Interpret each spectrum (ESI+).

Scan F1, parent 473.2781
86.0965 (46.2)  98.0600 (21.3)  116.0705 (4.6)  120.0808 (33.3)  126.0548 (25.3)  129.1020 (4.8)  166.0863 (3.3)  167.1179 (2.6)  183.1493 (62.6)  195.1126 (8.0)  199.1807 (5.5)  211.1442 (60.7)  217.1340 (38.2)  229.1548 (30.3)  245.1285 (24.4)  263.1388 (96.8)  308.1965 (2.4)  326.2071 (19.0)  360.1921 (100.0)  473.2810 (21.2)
C25H37N4O5+; most likely C25H36N4O5 as [M+H]+. No structure assigned. Class: Polypeptides. Retention time: 158 s.
Structure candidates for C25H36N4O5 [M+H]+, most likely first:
- CCC(C)C(N)C(=O)N1CCCC1C(=O)N1CCCC1C(=O)NC(Cc1ccccc1)C(=O)O (in silico): 0.10
- CC(C)CC(N)C(=O)N1CCCC1C(=O)N1CCCC1C(=O)NC(Cc1ccccc1)C(=O)O (in silico): 0.08
- other: 0.82
Peaks:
- 473.2810 C25H37N4O5+ precursor
- 360.1921 C19H26N3O4+ (loss of C6H11NO)
- 326.2071 C16H28N3O4+ (loss of C9H9NO)
- 263.1388 C14H19N2O3+
- 245.1285 C14H17N2O2+
- 229.1548 C11H21N2O3+
- 217.1340 C13H17N2O+
- 211.1442 C11H19N2O2+
- 199.1807 C11H23N2O+
- 195.1126 C10H15N2O2+
- 183.1493 C10H19N2O+
- 129.1020 C6H13N2O+
- 126.0548 C6H8NO2+
- 120.0808 C8H10N+
- 116.0705 C5H10NO2+
- 98.0600 C5H8NO+
- 86.0965 C5H12N+

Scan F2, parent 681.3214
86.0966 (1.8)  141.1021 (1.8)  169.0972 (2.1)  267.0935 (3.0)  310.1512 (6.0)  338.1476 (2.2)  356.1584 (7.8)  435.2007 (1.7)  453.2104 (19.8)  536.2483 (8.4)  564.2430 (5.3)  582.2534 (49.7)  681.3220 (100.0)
C32H46N6NaO9+; most likely C32H46N6O9 as [M+Na]+. No structure assigned. Retention time: 157 s.
Peaks:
- 681.3220 C32H46N6NaO9+ precursor
- 582.2534 C27H37N5NaO8+ (loss of C5H9NO)
- 564.2430 C27H35N5NaO7+ (loss of C5H11NO2)
- 536.2483 C26H35N5NaO6+ (loss of C6H11NO3)
- 356.1584 C17H23N3NaO4+
- 338.1476 C17H21N3NaO3+
- 310.1512 C13H20N5O4+
- 267.0935 C7H15N4O7+
- 169.0972 C8H13N2O2+

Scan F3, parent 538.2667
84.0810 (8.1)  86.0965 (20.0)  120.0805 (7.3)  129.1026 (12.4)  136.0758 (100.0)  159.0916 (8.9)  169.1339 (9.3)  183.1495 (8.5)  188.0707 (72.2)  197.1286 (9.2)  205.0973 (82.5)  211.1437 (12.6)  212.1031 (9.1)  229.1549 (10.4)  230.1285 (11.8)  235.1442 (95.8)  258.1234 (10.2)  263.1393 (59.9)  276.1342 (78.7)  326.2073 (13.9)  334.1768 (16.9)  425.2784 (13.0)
C28H36N5O6+; most likely C28H35N5O6 as [M+H]+. No structure assigned. Class: Polypeptides. Retention time: 155 s.
Structure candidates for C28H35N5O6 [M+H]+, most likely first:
- CC(NC(=O)C(NC(=O)C(N)Cc1ccc(O)cc1)C(C)C)C(=O)NC(Cc1c[nH]c2ccccc12)C(=O)O (in silico): 0.23
- other: 0.77
Peaks:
- 334.1768 C17H24N3O4+
- 326.2073 C16H28N3O4+
- 276.1342 C14H18N3O3+
- 263.1393 C14H19N2O3+
- 258.1234 C14H16N3O2+
- 235.1442 C13H19N2O2+
- 230.1285 C13H16N3O+
- 229.1549 C11H21N2O3+
- 212.1031 C9H14N3O3+
- 211.1437 C11H19N2O2+
- 205.0973 C11H13N2O2+
- 197.1286 C10H17N2O2+
- 188.0707 C11H10NO2+
- 183.1495 C10H19N2O+
- 169.1339 C9H17N2O+
- 159.0916 C10H11N2+
- 136.0758 C8H10NO+
- 129.1026 C6H13N2O+
- 120.0805 C8H10N+
- 86.0965 C5H12N+
- 84.0810 C5H10N+

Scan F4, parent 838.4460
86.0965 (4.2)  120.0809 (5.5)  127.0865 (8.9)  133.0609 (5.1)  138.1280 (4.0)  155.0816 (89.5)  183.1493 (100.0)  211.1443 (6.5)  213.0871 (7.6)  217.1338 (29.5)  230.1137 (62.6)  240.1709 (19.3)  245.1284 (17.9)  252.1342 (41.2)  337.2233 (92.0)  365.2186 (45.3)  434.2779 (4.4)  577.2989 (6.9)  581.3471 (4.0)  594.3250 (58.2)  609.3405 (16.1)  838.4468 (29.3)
C41H60N9O10+; most likely C41H59N9O10 as [M+H]+. No structure assigned. Class: Peptidomimetics. Retention time: 152 s.
Structure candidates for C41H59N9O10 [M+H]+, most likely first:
- CCC(C)C(NC(=O)C1CCCN1C(=O)CNC(=O)C1CCCN1C(=O)C(Cc1ccccc1)NC(=O)C1CCCN1)C(=O)N1CCCC1C(=O)NC(CC(N)=O)C(=O)O: 0.45
- CC(C)CC(NC(=O)C1CCCN1C(=O)CNC(=O)C1CCCN1C(=O)C(Cc1ccccc1)NC(=O)C1CCCN1)C(=O)N1CCCC1C(=O)NC(CC(N)=O)C(=O)O (in silico): 0.04
- other: 0.51
Peaks:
- 838.4468 C41H60N9O10+ precursor
- 594.3250 C27H44N7O8+
- 252.1342 C12H18N3O3+
- 245.1284 C14H17N2O2+
- 240.1709 C12H22N3O2+
- 230.1137 C9H16N3O4+
- 217.1338 C13H17N2O+
- 213.0871 C9H13N2O4+
- 211.1443 C11H19N2O2+
- 183.1493 C10H19N2O+
- 155.0816 C7H11N2O2+
- 133.0609 C4H9N2O3+
- 127.0865 C6H11N2O+
- 120.0809 C8H10N+
- 86.0965 C5H12N+

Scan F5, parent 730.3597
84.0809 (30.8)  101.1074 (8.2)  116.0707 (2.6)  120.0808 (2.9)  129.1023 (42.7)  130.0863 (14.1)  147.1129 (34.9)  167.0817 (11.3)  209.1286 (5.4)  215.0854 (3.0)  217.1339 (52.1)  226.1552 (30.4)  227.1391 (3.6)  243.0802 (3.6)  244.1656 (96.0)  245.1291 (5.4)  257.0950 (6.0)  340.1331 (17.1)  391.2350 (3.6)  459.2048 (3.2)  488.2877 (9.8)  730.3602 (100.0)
C35H52N7O8S+; most likely C35H51N7O8S as [M+H]+. No structure assigned. Class: Carboxylic acids and derivatives. Retention time: 152 s.
Peaks:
- 730.3602 C35H52N7O8S+ precursor
- 257.0950 C11H17N2O3S+
- 245.1291 C14H17N2O2+
- 244.1656 C11H22N3O3+
- 226.1552 C11H20N3O2+
- 217.1339 C13H17N2O+
- 209.1286 C11H17N2O2+
- 167.0817 C8H11N2O2+
- 147.1129 C6H15N2O2+
- 130.0863 C6H12NO2+
- 129.1023 C6H13N2O+
- 101.1074 C5H13N2+
- 84.0809 C5H10N+

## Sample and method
Source: Bacillus subtilis
Acquired on: Q-Exactive
Data set: SystemWide MS course MZmine-GNPS tutorial Test Data
MassIVE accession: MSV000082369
